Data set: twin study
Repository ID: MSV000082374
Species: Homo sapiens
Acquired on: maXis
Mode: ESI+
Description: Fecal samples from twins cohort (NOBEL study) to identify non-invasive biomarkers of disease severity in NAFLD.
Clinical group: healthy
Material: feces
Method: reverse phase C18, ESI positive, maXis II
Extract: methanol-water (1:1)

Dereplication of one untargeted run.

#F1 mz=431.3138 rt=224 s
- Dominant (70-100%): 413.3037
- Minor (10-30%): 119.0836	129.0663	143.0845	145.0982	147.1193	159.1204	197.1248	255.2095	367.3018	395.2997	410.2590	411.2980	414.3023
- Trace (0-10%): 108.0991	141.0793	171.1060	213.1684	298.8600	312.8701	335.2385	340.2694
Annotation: Composition C27H43O4+; not identified further.
Fragment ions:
m/z 143.0845 C11H11+
m/z 255.2095 C19H27+
m/z 413.3037 C27H41O3+ (loss of H2O)

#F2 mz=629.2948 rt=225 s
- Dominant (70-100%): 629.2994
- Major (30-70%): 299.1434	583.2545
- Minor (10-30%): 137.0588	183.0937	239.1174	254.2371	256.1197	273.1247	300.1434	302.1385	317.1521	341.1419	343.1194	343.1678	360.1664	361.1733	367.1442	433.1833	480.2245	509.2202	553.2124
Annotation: Unassigned.

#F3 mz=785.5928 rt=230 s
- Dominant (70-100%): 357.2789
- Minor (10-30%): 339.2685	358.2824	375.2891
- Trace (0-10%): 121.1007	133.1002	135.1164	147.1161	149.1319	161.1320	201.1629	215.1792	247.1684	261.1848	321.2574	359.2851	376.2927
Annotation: Composition C48H81O8+; not identified further.
Ranked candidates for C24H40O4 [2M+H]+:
ChenoDeoxyCholic acid, CC(CCC(=O)O)C1CCC2C3C(O)CC4CC(O)CCC4(C)C3CCC12C (30%)
Hyodeoxycholic acid, CC(CCC(=O)O)C1CCC2C3CC(O)C4CC(O)CCC4(C)C3CCC12C (6%)
something else (64%)
Fragment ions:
m/z 135.1164 C10H15+
m/z 147.1161 C11H15+
m/z 161.1320 C12H17+
m/z 261.1848 C17H25O2+
m/z 339.2685 C24H35O+
m/z 357.2789 C24H37O2+
m/z 375.2891 C24H39O3+

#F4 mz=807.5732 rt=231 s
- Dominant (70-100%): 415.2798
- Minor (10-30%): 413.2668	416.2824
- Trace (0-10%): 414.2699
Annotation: Composition C48H80NaO8+; not identified further. Likely class: Steroids and steroid derivatives.
Fragment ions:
m/z 415.2798 C24H40NaO4+

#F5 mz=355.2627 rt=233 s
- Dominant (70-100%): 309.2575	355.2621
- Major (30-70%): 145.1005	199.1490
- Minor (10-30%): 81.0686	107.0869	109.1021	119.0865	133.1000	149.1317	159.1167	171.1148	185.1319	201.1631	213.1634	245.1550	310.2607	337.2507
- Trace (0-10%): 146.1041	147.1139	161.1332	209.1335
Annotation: Composition C24H35O2+; not identified further. Likely class: Steroids and steroid derivatives. May be an in-source fragment.
Fragment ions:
m/z 81.0686 C6H9+
m/z 133.1000 C10H13+
m/z 145.1005 C11H13+
m/z 149.1317 C11H17+
m/z 159.1167 C12H15+
m/z 185.1319 C14H17+
m/z 201.1631 C15H21+
m/z 213.1634 C16H21+
m/z 309.2575 C23H33+ (loss of CH2O2)
m/z 337.2507 C24H33O+ (loss of H2O)
m/z 355.2621 C24H35O2+ precursor

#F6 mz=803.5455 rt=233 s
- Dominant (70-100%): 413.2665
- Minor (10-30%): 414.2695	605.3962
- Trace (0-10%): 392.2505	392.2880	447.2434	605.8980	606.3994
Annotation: Composition C48H76NaO8+; not identified further. Likely class: Steroids and steroid derivatives.
Fragment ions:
m/z 605.3962 C33H58NaO8+

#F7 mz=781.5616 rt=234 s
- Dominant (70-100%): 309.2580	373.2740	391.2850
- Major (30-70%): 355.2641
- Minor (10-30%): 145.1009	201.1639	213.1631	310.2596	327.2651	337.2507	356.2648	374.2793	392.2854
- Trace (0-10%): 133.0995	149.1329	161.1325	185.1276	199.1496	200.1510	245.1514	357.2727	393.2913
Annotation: Composition C48H77O8+; not identified further. Likely class: Steroids and steroid derivatives.
Fragment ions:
m/z 145.1009 C11H13+
m/z 149.1329 C11H17+
m/z 161.1325 C12H17+
m/z 201.1639 C15H21+
m/z 213.1631 C16H21+
m/z 245.1514 C16H21O2+
m/z 309.2580 C23H33+
m/z 327.2651 C23H35O+
m/z 337.2507 C24H33O+
m/z 355.2641 C24H35O2+
m/z 373.2740 C24H37O3+
m/z 391.2850 C24H39O4+

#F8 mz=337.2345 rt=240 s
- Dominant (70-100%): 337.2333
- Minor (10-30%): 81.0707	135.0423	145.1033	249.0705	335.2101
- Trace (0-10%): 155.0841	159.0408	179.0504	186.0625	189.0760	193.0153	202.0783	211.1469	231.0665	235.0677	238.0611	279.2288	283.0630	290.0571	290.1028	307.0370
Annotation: Unknown.

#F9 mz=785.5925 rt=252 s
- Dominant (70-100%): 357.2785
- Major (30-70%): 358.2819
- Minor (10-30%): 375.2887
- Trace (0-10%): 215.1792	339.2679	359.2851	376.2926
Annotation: Composition C48H81O8+; not identified further. Likely class: Steroids and steroid derivatives.
Ranked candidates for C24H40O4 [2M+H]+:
ChenoDeoxyCholic acid, CC(CCC(=O)O)C1CCC2C3C(O)CC4CC(O)CCC4(C)C3CCC12C (30%)
Hyodeoxycholic acid, CC(CCC(=O)O)C1CCC2C3CC(O)C4CC(O)CCC4(C)C3CCC12C (6%)
something else (64%)
Fragment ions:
m/z 339.2679 C24H35O+
m/z 357.2785 C24H37O2+
m/z 375.2887 C24H39O3+

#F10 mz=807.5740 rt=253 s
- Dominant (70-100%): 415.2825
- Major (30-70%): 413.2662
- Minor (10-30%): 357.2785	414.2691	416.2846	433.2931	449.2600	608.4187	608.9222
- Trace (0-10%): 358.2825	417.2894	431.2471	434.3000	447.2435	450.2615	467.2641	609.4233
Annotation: Composition C48H80NaO8+; not identified further. Likely class: Steroids and steroid derivatives.
Fragment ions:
m/z 357.2785 C24H37O2+

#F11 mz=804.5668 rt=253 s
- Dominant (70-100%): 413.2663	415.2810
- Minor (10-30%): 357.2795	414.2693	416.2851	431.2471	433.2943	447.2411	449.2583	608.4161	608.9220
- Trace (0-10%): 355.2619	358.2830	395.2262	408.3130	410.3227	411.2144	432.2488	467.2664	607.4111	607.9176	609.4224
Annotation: Unassigned.

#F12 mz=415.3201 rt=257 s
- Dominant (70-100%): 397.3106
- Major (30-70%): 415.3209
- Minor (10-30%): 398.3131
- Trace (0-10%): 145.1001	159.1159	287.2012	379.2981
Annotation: Composition C27H43O3+; not identified further.
Fragment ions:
m/z 397.3106 C27H41O2+ (loss of H2O)
m/z 415.3209 C27H43O3+ precursor

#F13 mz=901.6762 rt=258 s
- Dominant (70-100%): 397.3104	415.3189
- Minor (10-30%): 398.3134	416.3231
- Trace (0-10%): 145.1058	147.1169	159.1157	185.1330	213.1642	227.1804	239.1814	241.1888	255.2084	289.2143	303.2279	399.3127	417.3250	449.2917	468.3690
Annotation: Composition C54H93O10+; not identified further. Likely class: Steroids and steroid derivatives.
Ranked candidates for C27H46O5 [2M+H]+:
trihydroxycholestanoic acid, CC(CCCC(C)C1CCC2C3C(O)CC4CC(O)CCC4(C)C3CC(O)C12C)C(=O)O (30%)
CCC1C(O)C2C(CC(O)C3(C)C(C(C)CC(C)C(=O)O)CCC23)C2(C)CCC(O)CC12 (6%)
CC(CCCC(C)C1CC(O)C2C3C(O)CC4CC(O)CCC4(C)C3CCC12C)C(=O)O (4%)
something else (60%)
Fragment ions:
m/z 147.1169 C11H15+
m/z 159.1157 C12H15+
m/z 185.1330 C14H17+
m/z 213.1642 C16H21+
m/z 397.3104 C27H41O2+
m/z 415.3189 C27H43O3+

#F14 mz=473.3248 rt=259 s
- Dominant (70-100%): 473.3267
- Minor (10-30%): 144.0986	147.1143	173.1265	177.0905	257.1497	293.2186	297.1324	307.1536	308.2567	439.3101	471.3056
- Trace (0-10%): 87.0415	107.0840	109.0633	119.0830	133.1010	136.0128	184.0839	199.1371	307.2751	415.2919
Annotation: No annotation.

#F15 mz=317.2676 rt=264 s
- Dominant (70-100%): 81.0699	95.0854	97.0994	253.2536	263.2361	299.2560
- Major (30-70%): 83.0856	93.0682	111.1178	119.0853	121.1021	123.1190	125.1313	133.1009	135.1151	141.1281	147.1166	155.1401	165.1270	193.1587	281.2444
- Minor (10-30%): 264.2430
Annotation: Composition C18H37O4+; not identified further. Likely class: Fatty Acyls.
Fragment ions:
m/z 81.0699 C6H9+
m/z 83.0856 C6H11+
m/z 95.0854 C7H11+
m/z 119.0853 C9H11+
m/z 125.1313 C9H17+
m/z 133.1009 C10H13+
m/z 141.1281 C9H17O+
m/z 147.1166 C11H15+
m/z 165.1270 C11H17O+
m/z 253.2536 C17H33O+ (loss of CH2O2 + H2O)
m/z 263.2361 C18H31O+ (loss of 3 H2O)
m/z 299.2560 C18H35O3+ (loss of H2O)

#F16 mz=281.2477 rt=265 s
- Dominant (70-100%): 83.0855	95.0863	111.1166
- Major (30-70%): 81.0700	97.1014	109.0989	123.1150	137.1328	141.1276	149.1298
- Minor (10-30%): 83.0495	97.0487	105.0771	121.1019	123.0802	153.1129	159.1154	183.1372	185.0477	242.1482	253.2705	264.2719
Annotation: Composition C18H33O2+; not identified further.
Fragment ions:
m/z 81.0700 C6H9+
m/z 83.0495 C5H7O+
m/z 83.0855 C6H11+
m/z 95.0863 C7H11+
m/z 97.1014 C7H13+
m/z 111.1166 C8H15+
m/z 121.1019 C9H13+
m/z 123.0802 C8H11O+
m/z 137.1328 C10H17+
m/z 141.1276 C9H17O+
m/z 183.1372 C11H19O2+ (loss of C7H14)

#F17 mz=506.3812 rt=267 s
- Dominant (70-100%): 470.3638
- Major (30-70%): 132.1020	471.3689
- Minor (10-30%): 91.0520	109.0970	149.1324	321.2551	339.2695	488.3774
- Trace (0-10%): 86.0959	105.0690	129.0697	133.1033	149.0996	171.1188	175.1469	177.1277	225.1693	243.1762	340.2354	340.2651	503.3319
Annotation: Composition C30H52NO5+; not identified further. Likely class: Steroids and steroid derivatives.
Ranked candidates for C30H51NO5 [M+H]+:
leucinodeoxycholic acid, CC(C)CC(NC(=O)CCC(C)C1CCC2C3CCC4CC(O)CCC4(C)C3CC(O)C12C)C(=O)O (21%)
COC(=O)C(NC(=O)CCC(C)C1CCC2C3C(O)CC4CC(O)CCC4(C)C3CCC12C)C(C)C (7%)
CC(C)CC(NC(=O)CCC(C)C1CCC2C3CC(O)C4CC(O)CCC4(C)C3CCC12C)C(=O)O (in silico) (5%)
CC(CCC(=O)NCCCCCC(=O)O)C1CCC2C3C(O)CC4CC(O)CCC4(C)C3CCC12C (4%)
something else (63%)
Fragment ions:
m/z 86.0959 C5H12N+
m/z 105.0690 C8H9+
m/z 129.0697 C10H9+
m/z 132.1020 C6H14NO2+
m/z 149.1324 C11H17+
m/z 175.1469 C13H19+
m/z 177.1277 C12H17O+
m/z 470.3638 C30H48NO3+ (loss of 2 H2O)

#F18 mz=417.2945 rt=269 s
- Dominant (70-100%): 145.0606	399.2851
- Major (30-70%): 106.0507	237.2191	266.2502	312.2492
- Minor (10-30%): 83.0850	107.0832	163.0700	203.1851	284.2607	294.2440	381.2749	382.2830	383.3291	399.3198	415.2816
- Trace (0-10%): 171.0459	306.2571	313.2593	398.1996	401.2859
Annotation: Likely formula C21H40N2O6 ([M+H]+, ion C21H41N2O6+). Likely class: Carboxylic acids and derivatives.
Ranked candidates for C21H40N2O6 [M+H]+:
CCCCCCCCCCCCCC(O)CC(=O)NCC(=O)NC(CO)C(=O)O (in silico) (20%)
CC(C)CCCCCCCCCCC(O)CC(=O)NCC(=O)NC(CO)C(=O)O (in silico) (4%)
something else (76%)
Fragment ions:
m/z 83.0850 C6H11+
m/z 106.0507 C3H8NO3+
m/z 145.0606 C5H9N2O3+
m/z 163.0700 C5H11N2O4+
m/z 237.2191 C16H29O+
m/z 381.2749 C21H37N2O4+ (loss of 2 H2O)
m/z 382.2830 C21H38N2O4+•
m/z 399.2851 C21H39N2O5+ (loss of H2O)

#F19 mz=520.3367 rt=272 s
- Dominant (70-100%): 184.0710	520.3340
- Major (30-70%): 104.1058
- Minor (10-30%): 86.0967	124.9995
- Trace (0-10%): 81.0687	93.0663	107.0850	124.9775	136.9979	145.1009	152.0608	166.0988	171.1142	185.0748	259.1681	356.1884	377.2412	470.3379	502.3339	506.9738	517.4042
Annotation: Lipid: LPC 18:2 (C26H50NO7P, [M+H]+).
Fragment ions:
m/z 81.0687 C6H9+
m/z 86.0967 C5H12N+
m/z 104.1058 C5H14NO+
m/z 107.0850 C8H11+
m/z 124.9995 C2H6O4P+
m/z 145.1009 C11H13+
m/z 259.1681 C17H23O2+
m/z 377.2412 C19H38O5P+

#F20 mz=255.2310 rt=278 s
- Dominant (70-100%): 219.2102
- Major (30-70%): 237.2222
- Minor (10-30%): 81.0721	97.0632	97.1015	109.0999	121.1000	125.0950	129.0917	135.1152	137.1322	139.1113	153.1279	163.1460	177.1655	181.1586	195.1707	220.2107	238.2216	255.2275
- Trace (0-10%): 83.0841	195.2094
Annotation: Composition C16H31O2+; not identified further.
Fragment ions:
m/z 97.1015 C7H13+
m/z 109.0999 C8H13+
m/z 121.1000 C9H13+
m/z 125.0950 C8H13O+
m/z 129.0917 C7H13O2+
m/z 137.1322 C10H17+
m/z 139.1113 C9H15O+
m/z 153.1279 C10H17O+
m/z 181.1586 C12H21O+ (loss of C4H10O)
m/z 195.2094 C14H27+ (loss of C2H4O2)
m/z 219.2102 C16H27+ (loss of 2 H2O)
m/z 237.2222 C16H29O+ (loss of H2O)

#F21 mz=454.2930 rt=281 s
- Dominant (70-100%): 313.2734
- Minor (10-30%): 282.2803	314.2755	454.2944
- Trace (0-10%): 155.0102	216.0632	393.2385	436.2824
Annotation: lysophosphatidylethanolamine; LPE 16:0; C21H44NO7P; [M+H]+. The spectrum gives chain length, not branching or attachment site.
Fragment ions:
m/z 155.0102 C3H8O5P+
m/z 216.0632 C5H15NO6P+
m/z 313.2734 C19H37O3+
m/z 393.2385 C19H38O6P+ (loss of C2H7NO)
m/z 436.2824 C21H43NO6P+ (loss of H2O)
m/z 454.2944 C21H45NO7P+ precursor

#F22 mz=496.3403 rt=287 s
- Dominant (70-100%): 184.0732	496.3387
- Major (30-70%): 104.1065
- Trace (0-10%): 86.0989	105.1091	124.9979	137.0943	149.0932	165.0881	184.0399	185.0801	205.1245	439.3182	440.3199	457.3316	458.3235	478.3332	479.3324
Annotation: lysophosphatidylcholine; LPC 16:0; C24H50NO7P; [M+H]+.
Fragment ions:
m/z 104.1065 C5H14NO+
m/z 184.0732 C5H15NO4P+
m/z 185.0801 C9H13O4+
m/z 439.3182 C22H48O6P+ (loss of C2H3NO)
m/z 496.3387 C24H51NO7P+ precursor

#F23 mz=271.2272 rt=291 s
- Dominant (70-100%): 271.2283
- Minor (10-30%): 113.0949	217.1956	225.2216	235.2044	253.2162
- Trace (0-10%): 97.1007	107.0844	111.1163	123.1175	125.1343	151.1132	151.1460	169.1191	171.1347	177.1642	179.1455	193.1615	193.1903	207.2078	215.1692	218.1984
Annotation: No annotation.

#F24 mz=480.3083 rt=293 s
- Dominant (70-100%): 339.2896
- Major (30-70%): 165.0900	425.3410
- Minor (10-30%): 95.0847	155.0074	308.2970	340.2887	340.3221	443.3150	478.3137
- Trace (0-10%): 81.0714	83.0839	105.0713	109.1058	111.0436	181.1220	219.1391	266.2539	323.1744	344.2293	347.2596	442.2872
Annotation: LPE 18:1, C23H46NO7P, [M+H]+; lysophosphatidylethanolamine by its class-specific fragments. The chain is known only by its carbons and double bonds.
Fragment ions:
m/z 95.0847 C7H11+
m/z 111.0436 C6H7O2+
m/z 165.0900 C10H13O2+
m/z 181.1220 C11H17O2+
m/z 339.2896 C21H39O3+
m/z 340.3221 C21H42NO2+

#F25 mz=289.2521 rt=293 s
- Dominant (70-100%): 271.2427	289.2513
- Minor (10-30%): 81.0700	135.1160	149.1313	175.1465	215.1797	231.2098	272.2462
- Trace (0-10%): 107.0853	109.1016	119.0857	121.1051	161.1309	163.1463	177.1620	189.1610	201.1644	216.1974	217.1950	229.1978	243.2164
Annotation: Composition C20H33O+; not identified further.
Fragment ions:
m/z 81.0700 C6H9+
m/z 107.0853 C8H11+
m/z 109.1016 C8H13+
m/z 119.0857 C9H11+
m/z 135.1160 C10H15+
m/z 149.1313 C11H17+
m/z 161.1309 C12H17+
m/z 175.1465 C13H19+
m/z 177.1620 C13H21+
m/z 201.1644 C15H21+ (loss of C5H12O)
m/z 215.1797 C16H23+ (loss of C4H10O)
m/z 217.1950 C16H25+ (loss of C4H8O)
m/z 231.2098 C17H27+ (loss of C3H6O)
m/z 271.2427 C20H31+ (loss of H2O)
m/z 289.2513 C20H33O+ precursor
